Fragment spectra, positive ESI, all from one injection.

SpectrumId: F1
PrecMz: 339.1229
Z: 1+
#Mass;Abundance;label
90.977;4;
119.049;6;C8H7O+
121.065;4;C8H9O+
131.049;18;C9H7O+
137.061;4;C8H9O2+
145.029;20;C9H5O2+
147.044;100;C9H7O2+ coumaroyl acylium
148.048;11;
151.039;5;C8H7O3+
151.076;10;C9H11O2+
161.060;6;C10H9O2+
175.076;9;C11H11O2+
177.055;70;C10H9O3+ feruloyl acylium
178.058;7;
189.055;5;C11H9O3+
195.081;6;C14H11O+
223.075;23;C15H11O2+
224.079;4;
245.081;7;C14H13O4+ loss of C6H6O
255.102;74;C16H15O3+ loss of C4H4O2
256.105;14;
339.123;18;precursor
$$$$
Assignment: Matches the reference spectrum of Demethoxycurcumin. Formula C20H18O5, ion [M+H]+, structure COc1cc(C=CC(=O)CC(=O)C=Cc2ccc(O)cc2)ccc1O. Compound class: Phenylpropanoids and polyketides > Diarylheptanoids. Retention time: 278 s.

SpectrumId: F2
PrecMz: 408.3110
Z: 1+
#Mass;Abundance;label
109.101;7;C8H13+
121.101;6;C9H13+
133.102;6;C10H13+
145.101;48;C11H13+
147.117;10;C11H15+
149.133;16;C11H17+
159.117;6;C12H15+
199.148;9;C15H19+
201.164;9;C15H21+
213.164;10;C16H21+
215.179;12;C16H23+
309.258;100;C23H33+ loss of CH9NO4
310.261;27;
319.242;9;
337.252;24;C24H33O+ loss of H9NO3
338.255;7;
355.263;66;C24H35O2+ loss of 2 H2O + NH3
356.267;20;
373.274;61;C24H37O3+ loss of H2O + NH3
374.277;17;
391.284;17;C24H39O4+ loss of NH3
392.288;6;
$$$$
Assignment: C24H38O4, [M+NH4]+: 12-Ketolithocholic acid or an isomer (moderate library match). CC(CCC(=O)O)C1CCC2C3CCC4CC(O)CCC4(C)C3CC(=O)C12C. (Lipids and lipid-like molecules > Steroids and steroid derivatives). Retention time: 279 s.

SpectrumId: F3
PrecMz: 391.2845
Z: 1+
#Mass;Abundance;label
95.086;8;C7H11+
107.086;9;C8H11+
109.101;9;C8H13+
121.101;7;C9H13+
145.101;56;C11H13+
147.117;11;C11H15+
149.023;38;
149.133;20;C11H17+
159.117;7;C12H15+
161.132;8;C12H17+
199.149;10;C15H19+
201.164;10;C15H21+
213.164;9;C16H21+
215.180;13;C16H23+
309.258;100;C23H33+ loss of CH6O4
310.261;27;
319.242;8;C24H31+ loss of H8O4
337.253;22;C24H33O+ loss of 3 H2O
355.263;57;C24H35O2+ loss of 2 H2O
356.267;16;
373.274;23;C24H37O3+ loss of H2O
374.277;8;
$$$$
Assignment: Neutral formula C24H38O4 ([M+H]+); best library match 12-Ketolithocholic acid, SMILES CC(CCC(=O)O)C1CCC2C3CCC4CC(O)CCC4(C)C3CC(=O)C12C. Compound class: Lipids and lipid-like molecules > Steroids and steroid derivatives. Co-elutes with F2, which gives this ion as a fragment: possibly formed in the source. Retention time: 281 s.

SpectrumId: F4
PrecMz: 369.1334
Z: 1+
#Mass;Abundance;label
117.034;3;
136.052;3;
137.060;4;C8H9O2+
145.029;34;C9H5O2+
146.032;3;
151.039;6;C8H7O3+
151.076;13;C9H11O2+
161.060;24;C10H9O2+
162.063;3;
175.076;14;C11H11O2+
177.055;100;C10H9O3+
178.058;11;
213.055;3;C13H9O3+
219.065;5;C12H11O4+
225.091;4;
245.081;7;C14H13O4+
253.086;15;C16H13O3+
254.089;2;
259.097;2;C15H15O4+
285.112;35;C17H17O4+ loss of C4H4O2
286.116;7;
369.133;5;precursor
$$$$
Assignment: Putatively curcumin (C21H20O6, [M+H]+): COc1cc(C=CC(=O)CC(=O)C=Cc2ccc(O)c(OC)c2)ccc1O Ambiguous: COc1cc(C=CC(=O)C=C(O)C=Cc2ccc(O)c(OC)c2)ccc1O fits too. Compound class: Phenylpropanoids and polyketides / Diarylheptanoids. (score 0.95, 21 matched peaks). Retention time: 281 s.

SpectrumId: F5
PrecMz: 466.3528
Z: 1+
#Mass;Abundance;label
64.978;9;
91.888;9;
95.086;9;C7H11+
97.101;10;C7H13+
109.101;12;C8H13+
143.086;21;C11H11+
145.102;22;C11H13+
169.101;13;C13H13+
171.117;14;C13H15+
225.164;11;C17H21+
235.170;12;C15H23O2+
251.179;27;C19H23+
262.922;14;
269.190;11;
287.200;31;
295.206;13;
313.217;28;
377.284;35;C27H37O+ loss of H11NO4
395.295;100;C27H39O2+ loss of H9NO3
396.299;32;
413.306;44;C27H41O3+ loss of 2 H2O + NH3
431.316;17;C27H43O4+ loss of H2O + NH3
$$$$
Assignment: C27H48NO5+; most likely C27H44O5 as [M+NH4]+. No structure assigned. Class: Steroids and steroid derivatives. Retention time: 282 s.
Candidates for C27H44O5 [M+NH4]+, with the chance of each: 0.15 3alpha,12alpha-Dihydroxy-7-oxo-5beta-cholestan-26-oic acid, CC(CCCC(C)C1CCC2C3C(=O)CC4CC(O)CCC4(C)C3CC(O)C12C)C(=O)O | 0.04 CC1(C)CCC(C(C)(O)C2CCC3(O)C4=CCC5CC(O)C(O)CC5(C)C4CCC23C)O1 | 0.81 none of these

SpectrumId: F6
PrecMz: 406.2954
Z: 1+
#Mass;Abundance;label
119.086;4;C9H11+
121.101;3;
145.101;12;C11H13+
147.117;29;C11H15+
161.133;7;C12H17+
199.149;4;C15H19+
211.148;3;
213.164;5;C16H21+
243.138;3;
307.242;7;C23H31+ loss of CH9NO4
309.257;9;C23H33+ loss of CH7NO4
325.253;60;C23H33O+ loss of CH7NO3
326.256;21;
335.237;8;C24H31O+ loss of H9NO3
353.247;17;C24H33O2+ loss of 2 H2O + NH3
354.251;6;
355.264;8;
371.234;4;
371.258;100;C24H35O3+ loss of H2O + NH3
372.261;25;
373.273;6;
389.269;19;C24H37O4+ loss of NH3
$$$$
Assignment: Ion formula C24H40NO4+; adduct and structure open. Class: Steroids and steroid derivatives. Retention time: 286 s.

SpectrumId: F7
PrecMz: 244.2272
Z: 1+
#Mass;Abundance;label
55.055;12;C4H7+
69.070;31;C5H9+
81.070;16;C6H9+
83.086;36;C6H11+
85.065;15;C5H9O+
95.086;55;C7H11+
99.081;15;C6H11O+
107.086;20;C8H11+
107.967;28;
109.065;11;C7H9O+
109.101;48;C8H13+
121.101;47;C9H13+
123.117;36;C9H15+
127.112;14;C8H15O+
135.117;29;
149.133;35;C11H17+ loss of C3H13NO2
151.148;66;C11H19+ loss of C3H11NO2
169.086;13;
191.180;100;C14H23+ loss of 2 H2O + NH3
192.184;15;
226.181;16;
227.201;84;C14H27O2+ loss of NH3
$$$$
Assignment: Ion formula C14H30NO2+; adduct and structure open. Retention time: 290 s.

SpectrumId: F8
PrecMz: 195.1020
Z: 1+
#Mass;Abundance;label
73.029;10;C3H5O2+
85.946;8;
89.060;39;
95.049;77;C6H7O+
95.086;9;C7H11+
113.964;36;
121.029;10;C7H5O2+ loss of C4H10O
121.102;9;C9H13+ loss of C2H2O3
123.081;11;C8H11O+ loss of C3H4O2
125.965;13;
126.972;8;
131.952;15;
131.975;8;
133.086;8;
135.044;21;C8H7O2+ loss of C3H8O
137.097;9;C9H13O+ loss of C2H2O2
149.060;26;C9H9O2+ loss of C2H6O
149.962;20;
167.070;100;C9H11O3+ loss of C2H4
168.074;11;
172.978;18;
195.102;12;precursor
$$$$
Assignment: C11H15O3+; most likely C11H14O3 as [M+H]+. No structure assigned. Retention time: 292 s.
Candidates for C11H14O3 [M+H]+, with the chance of each: 0.46 Ethyl 4-ethoxybenzoate, CCOC(=O)c1ccc(OCC)cc1 | 0.54 none of these

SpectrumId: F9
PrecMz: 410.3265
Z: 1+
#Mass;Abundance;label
81.070;9;C6H9+
95.086;8;C7H11+
107.086;5;C8H11+
109.101;6;C8H13+
121.101;7;C9H13+
135.117;10;C10H15+
147.117;7;C11H15+
149.133;7;C11H17+
161.132;7;C12H17+
163.148;5;C12H19+
175.148;7;C13H19+
189.164;5;C14H21+
195.138;7;C12H19O2+
215.179;9;C16H23+
221.154;7;C14H21O2+
229.195;5;
247.169;6;
321.258;7;C24H33+ loss of H11NO4
339.269;12;C24H35O+ loss of H9NO3
356.267;7;
357.279;100;C24H37O2+ loss of 2 H2O + NH3
358.282;32;
$$$$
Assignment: C24H40O4, seen as [M+NH4]+. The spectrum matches Deoxycholic acid, CC(CCC(=O)O)C1CCC2C3CCC4CC(O)CCC4(C)C3CC(O)C12C (MSI level 2). Ambiguous: ChenoDeoxyCholic acid (CC(CCC(=O)O)C1CCC2C3C(O)CC4CC(O)CCC4(C)C3CCC12C) fits too. (Steroids and steroid derivatives). Retention time: 298 s.

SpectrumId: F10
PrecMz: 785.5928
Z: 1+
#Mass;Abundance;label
81.070;6;C6H9+
95.086;5;C7H11+
107.086;4;
109.101;4;C8H13+
121.101;4;C9H13+
135.117;7;C10H15+
147.117;5;C11H15+
149.133;4;C11H17+
161.133;5;C12H17+
175.148;6;C13H19+
189.164;4;
195.139;6;C12H19O2+
215.180;7;C16H23+
221.154;5;C14H21O2+
229.195;4;C17H25+
243.211;4;C18H27+
247.169;4;C16H23O2+
275.200;4;
321.258;4;C24H33+
339.268;15;C24H35O+
357.279;100;C24H37O2+
358.282;23;
$$$$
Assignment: Ion formula C48H81O8+; adduct and structure open. Class: Steroids and steroid derivatives. Retention time: 298 s.
Candidates for C24H40O4 [2M+H]+, with the chance of each: 0.30 Deoxycholic acid, CC(CCC(=O)O)C1CCC2C3CCC4CC(O)CCC4(C)C3CC(O)C12C | 0.13 ChenoDeoxyCholic acid, CC(CCC(=O)O)C1CCC2C3C(O)CC4CC(O)CCC4(C)C3CCC12C | 0.05 Hyodeoxycholic acid, CC(CCC(=O)O)C1CCC2C3CC(O)C4CC(O)CCC4(C)C3CCC12C | 0.04 CC(CCC(=O)O)C1CCC2C3CCC4CC(O)CCC4(C)C3C(O)CC12C | 0.03 1beta,3alpha-Dihydroxy-5beta-cholan-24-oic Acid, CC(CCC(=O)O)C1CCC2C3CCC4CC(O)CC(O)C4(C)C3CCC12C | 0.45 none of these

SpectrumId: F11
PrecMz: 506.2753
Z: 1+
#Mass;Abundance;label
97.065;5;C6H9O+
179.086;6;
191.073;13;
192.081;5;C14H10N+
193.089;6;
194.097;13;C14H12N+
206.097;6;
207.092;50;C14H11N2+
208.095;7;
208.112;9;C15H14N+
210.092;12;
219.092;62;C15H11N2+
220.095;10;
235.098;100;C14H11N4+
235.123;25;C16H15N2+
236.101;10;
253.109;8;C14H13N4O+
277.133;14;C18H17N2O+
305.140;75;C18H18F3N+•
306.143;13;
323.150;6;C18H19N4O2+
376.213;6;
$$$$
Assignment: The ion is best explained as C26H35F3N5O2+. Retention time: 304 s.

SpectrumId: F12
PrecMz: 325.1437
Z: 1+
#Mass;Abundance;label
57.070;4;C4H9+
69.070;10;C5H9+
80.948;10;
81.070;6;C6H9+
83.086;7;C6H11+
98.984;8;
109.101;6;C8H13+
121.062;5;
123.042;7;
137.058;7;
147.117;5;C11H15+
165.070;5;C13H9+
178.078;6;
179.086;100;C14H11+
180.089;11;
205.065;19;C15H9O+
207.117;29;C16H15+
208.120;8;
223.075;8;C15H11O2+
251.106;10;C17H15O2+ loss of C3H6O2
272.216;5;
282.316;7;
$$$$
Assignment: Ion formula C20H21O4+; adduct and structure open. Retention time: 327 s.

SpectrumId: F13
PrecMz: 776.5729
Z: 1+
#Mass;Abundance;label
57.070;39;C4H9+
58.074;4;
62.950;3;
71.086;27;C5H11+
83.086;4;C6H11+
85.101;26;C6H13+
87.044;15;C4H7O2+
89.060;100;C4H9O2+
91.888;6;
97.101;4;
99.117;4;C7H15+
111.117;5;C8H15+
117.091;10;C6H13O2+
133.086;55;C6H13O3+
177.112;15;C8H17O4+
207.955;4;
241.209;4;
298.708;4;
328.075;4;
335.993;4;
413.910;4;
590.609;4;
$$$$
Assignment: C38H82NO14+; most likely C38H78O14 as [M+NH4]+. No structure assigned. Class: Organooxygen compounds. Retention time: 337 s.
Candidates for C38H78O14 [M+NH4]+, with the chance of each: 0.47 CCCCCCCCCCCCOCCOCCOCCOCCOCCOCCOCCOCCOCCOCCOCCOCCOCCO | 0.53 none of these

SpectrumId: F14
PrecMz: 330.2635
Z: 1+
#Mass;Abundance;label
57.070;25;C4H9+
64.978;8;
67.055;11;C5H7+
69.070;8;C5H9+
71.086;12;C5H11+
76.040;11;C2H6NO2+
81.070;19;C6H9+
90.977;12;
93.070;10;C7H9+
95.086;9;C7H11+
97.065;10;C6H9O+
105.034;8;C7H5O+
107.085;8;C8H11+
109.101;19;C8H13+
111.080;7;C7H11O+
113.060;11;C6H9O2+
123.081;10;C8H11O+
141.128;9;C9H17O+
149.060;100;C9H9O2+
155.107;9;C9H15O2+
277.217;21;C18H29O2+ loss of 2 H2O + NH3
295.227;12;C18H31O3+ loss of H2O + NH3
$$$$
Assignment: Ion formula C18H36NO4+; adduct and structure open. Retention time: 337 s.

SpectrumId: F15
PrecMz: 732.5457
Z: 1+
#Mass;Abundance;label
57.070;42;C4H9+
71.086;31;C5H11+
73.065;6;C4H9O+
85.101;28;C6H13+
87.044;15;C4H7O2+
89.060;100;C4H9O2+
90.063;3;
93.922;3;
99.117;6;C7H15+
111.117;6;C8H15+
117.091;12;C6H13O2+
131.070;4;
133.086;65;C6H13O3+
137.831;3;
177.112;12;C8H17O4+
177.876;3;
193.869;3;
328.163;3;
387.887;4;
442.175;4;
550.749;3;
598.566;4;
$$$$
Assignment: C36H78NO13+; most likely C36H74O13 as [M+NH4]+. No structure assigned. Class: Organooxygen compounds. Retention time: 338 s.
Candidates for C36H74O13 [M+NH4]+, with the chance of each: 0.46 CCCCCCCCCCCCOCCOCCOCCOCCOCCOCCOCCOCCOCCOCCOCCOCCO | 0.54 none of these

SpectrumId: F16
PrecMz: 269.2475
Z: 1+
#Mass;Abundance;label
67.055;12;C5H7+
69.070;53;C5H9+
81.070;31;C6H9+
83.086;30;C6H11+
85.065;17;C5H9O+
93.070;12;C7H9+
95.086;37;C7H11+
97.101;22;C7H13+
107.086;12;C8H11+
109.101;100;C8H13+
110.105;11;
111.117;19;C8H15+
121.101;23;C9H13+
123.117;62;C9H15+
127.112;17;C8H15O+
135.003;11;
135.117;17;C10H15+
137.133;33;C10H17+
149.132;22;
163.148;14;
177.164;13;
191.180;15;C14H23+ loss of C3H10O2
$$$$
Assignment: C17H33O2+; most likely C17H32O2 as [M+H]+. No structure assigned. Retention time: 342 s.
Candidates for C17H32O2 [M+H]+, with the chance of each: 0.16 CC(O)CC1C(C)(O)CCC2C(C)(C)CCCC21C | 0.84 none of these

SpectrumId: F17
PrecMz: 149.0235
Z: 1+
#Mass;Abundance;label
56.050;1;
65.039;3;C5H5+ loss of C3O3
68.982;1;
80.948;1;
86.993;1;
89.059;1;
93.033;2;C6H5O+ loss of C2O2
100.024;6;
104.053;1;
105.003;2;
105.034;14;C7H5O+ loss of CO2
105.070;2;
107.086;2;
108.904;4;
110.009;2;
118.035;2;
121.029;17;C7H5O2+ loss of CO
124.968;1;
128.019;14;
133.032;2;
146.030;2;
149.023;100;precursor
$$$$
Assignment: Ion formula C8H5O3+; adduct and structure open. Retention time: 346 s.

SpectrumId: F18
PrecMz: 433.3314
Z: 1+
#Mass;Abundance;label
74.939;6;
85.065;8;C5H9O+
89.060;8;
90.977;24;
91.887;12;
91.890;14;
95.086;10;C7H11+
97.065;8;C6H9O+
113.060;6;C6H9O2+
119.086;6;C9H11+
147.117;18;C11H15+
161.132;7;C12H17+
162.997;6;
168.846;7;
255.210;47;C19H27+
273.221;100;C19H29O+
274.225;17;
415.321;15;C27H43O3+ loss of H2O
416.326;8;
433.332;14;precursor
$$$$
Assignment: C27H45O4+; most likely C27H44O4 as [M+H]+. No structure assigned. Retention time: 347 s.
Candidates for C27H44O4 [M+H]+, with the chance of each: 0.05 Barbourgenin, CC1C2C(CC3C4CCC5CC(O)CCC5(C)C4CCC32C)OC12CCC(CO)CO2 | 0.05 CC1COC(C2(O)OC3CC4C5CCC6CC(O)CCC6(C)C5CCC4(C)C3C2C)C1 | 0.90 none of these

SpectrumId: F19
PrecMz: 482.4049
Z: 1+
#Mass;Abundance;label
57.070;54;C4H9+
69.070;5;C5H9+
71.086;50;C5H11+
72.089;2;
73.065;3;
83.086;3;
85.101;33;C6H13+
87.044;3;
89.060;100;
90.063;4;
97.101;3;
99.117;3;
111.117;4;
113.133;2;
117.091;3;
133.086;51;
134.090;3;
177.112;11;
283.175;15;C12H27O7+
346.241;5;
465.379;8;C25H53O7+ loss of NH3
466.379;3;
$$$$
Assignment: C25H56NO7+; most likely C25H52O7 as [M+NH4]+. No structure assigned. Class: Organooxygen compounds. Retention time: 358 s.
Candidates for C25H52O7 [M+NH4]+, with the chance of each: 0.30 CCCCCCCCCCCCCOCCOCCOCCOCCOCCOCCO | 0.11 CC(C)CCCCCCCCCCOCCOCCOCCOCCOCCOCCO | 0.59 none of these

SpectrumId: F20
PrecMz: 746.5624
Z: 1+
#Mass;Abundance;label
57.070;33;C4H9+
69.070;4;
71.086;37;C5H11+
72.089;2;
73.065;7;C4H9O+
83.086;3;
85.101;24;C6H13+
87.044;11;C4H7O2+
89.060;100;C4H9O2+
90.063;3;
117.091;8;C6H13O2+
131.070;3;
133.086;50;C6H13O3+
134.090;3;
177.113;8;C8H17O4+
221.138;4;
$$$$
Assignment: C37H80NO13+; most likely C37H76O13 as [M+NH4]+. No structure assigned. Class: Organooxygen compounds. Retention time: 359 s.
Candidates for C37H76O13 [M+NH4]+, with the chance of each: 0.30 CCCCCCCCCCCCCOCCOCCOCCOCCOCCOCCOCCOCCOCCOCCOCCOCCO | 0.06 CC(C)CCCCCCCCCCOCCOCCOCCOCCOCCOCCOCCOCCOCCOCCOCCOCCO | 0.64 none of these

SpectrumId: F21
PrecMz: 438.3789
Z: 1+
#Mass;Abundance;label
57.070;60;C4H9+
58.074;3;
69.070;5;C5H9+
71.086;57;C5H11+
72.089;3;
73.065;2;
83.086;3;
85.101;34;C6H13+
86.105;2;
89.060;100;
90.063;4;
99.117;3;
111.117;3;
133.086;55;
134.090;4;
151.097;4;
177.112;8;
195.123;3;
239.149;23;C10H23O6+
240.152;3;
421.352;13;C23H49O6+ loss of NH3
422.356;5;
$$$$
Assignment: C23H52NO6+; most likely C23H48O6 as [M+NH4]+. No structure assigned. Class: Organooxygen compounds. Retention time: 361 s.
Candidates for C23H48O6 [M+NH4]+, with the chance of each: 0.30 2-[2-[2-[2-(2-tridecoxyethoxy)ethoxy]ethoxy]ethoxy]ethanol, CCCCCCCCCCCCCOCCOCCOCCOCCOCCO | 0.70 none of these

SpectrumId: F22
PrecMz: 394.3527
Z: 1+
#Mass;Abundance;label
57.070;85;C4H9+
58.074;5;
69.070;5;C5H9+
71.086;81;C5H11+
72.089;3;
85.101;53;C6H13+
86.105;3;
89.060;100;
90.063;5;
97.101;2;
99.117;5;C7H15+
107.070;6;C4H11O3+
111.117;3;
113.133;2;
133.086;54;
134.090;3;
151.097;7;C6H15O4+
177.112;14;
195.123;87;C8H19O5+
196.126;8;
377.326;59;C21H45O5+ loss of NH3
378.330;14;
$$$$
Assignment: C21H48NO5+; most likely C21H44O5 as [M+NH4]+. No structure assigned. Class: Organooxygen compounds. Retention time: 361 s.
Candidates for C21H44O5 [M+NH4]+, with the chance of each: 0.30 2-[2-[2-(2-tridecoxyethoxy)ethoxy]ethoxy]ethanol, CCCCCCCCCCCCCOCCOCCOCCOCCO | 0.05 2-[2-[2-[2-(11-methyldodecoxy)ethoxy]ethoxy]ethoxy]ethanol, CC(C)CCCCCCCCCCOCCOCCOCCOCCO | 0.65 none of these

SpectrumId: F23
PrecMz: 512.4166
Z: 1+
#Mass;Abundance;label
57.070;12;C4H9+
71.086;9;C5H11+
73.029;3;
73.065;4;
80.055;2;
85.101;6;C6H13+
87.044;5;C4H7O2+
89.060;100;C4H9O2+
90.977;4;
91.889;4;
97.065;2;
117.091;2;
133.086;65;C6H13O3+
134.090;2;
157.927;2;
177.112;11;C8H17O4+
221.138;4;C10H21O5+
239.148;3;
283.175;4;
327.201;16;C14H31O8+
328.205;3;
455.233;2;
$$$$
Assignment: C26H58NO8+; most likely C26H54O8 as [M+NH4]+. No structure assigned. Class: Organooxygen compounds. Retention time: 361 s.
Candidates for C26H54O8 [M+NH4]+, with the chance of each: 0.30 Dodecylheptaglycol, CCCCCCCCCCCCOCCOCCOCCOCCOCCOCCOCCO | 0.05 CCCCCCCCCCC(C)OCCOCCOCCOCCOCCOCCOCCO (in silico) | 0.65 none of these

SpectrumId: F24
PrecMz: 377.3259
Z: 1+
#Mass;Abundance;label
57.034;7;C3H5O+
57.070;98;C4H9+
69.070;9;C5H9+
71.086;88;C5H11+
85.101;67;C6H13+
89.060;100;
90.977;24;
95.086;6;C7H11+
97.065;9;C6H9O+
99.044;6;C5H7O2+
101.060;8;C5H9O2+
106.950;6;
107.070;12;C4H11O3+
123.080;9;C8H11O+
133.086;40;
140.038;7;
151.097;8;C6H15O4+
175.034;9;
177.112;9;
195.123;31;C8H19O5+
196.126;10;
377.326;10;precursor
$$$$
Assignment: Ion formula C21H45O5+; adduct and structure open. Class: Organooxygen compounds. Retention time: 361 s.

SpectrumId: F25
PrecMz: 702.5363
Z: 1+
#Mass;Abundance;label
57.070;35;C4H9+
69.070;4;
71.086;37;C5H11+
72.089;2;
73.065;6;C4H9O+
83.086;2;
85.101;22;C6H13+
87.044;12;C4H7O2+
89.060;100;C4H9O2+
90.063;4;
90.977;2;
99.117;2;
111.117;2;
117.091;6;C6H13O2+
133.086;46;C6H13O3+
134.090;2;
158.964;3;
177.112;8;C8H17O4+
226.951;3;
$$$$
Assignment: C35H76NO12+; most likely C35H72O12 as [M+NH4]+. No structure assigned. Class: Organooxygen compounds. Retention time: 363 s.
Candidates for C35H72O12 [M+NH4]+, with the chance of each: 0.30 CCCCCCCCCCCCCOCCOCCOCCOCCOCCOCCOCCOCCOCCOCCOCCO | 0.08 CC(C)CCCCCCCCCCOCCOCCOCCOCCOCCOCCOCCOCCOCCOCCOCCO | 0.62 none of these

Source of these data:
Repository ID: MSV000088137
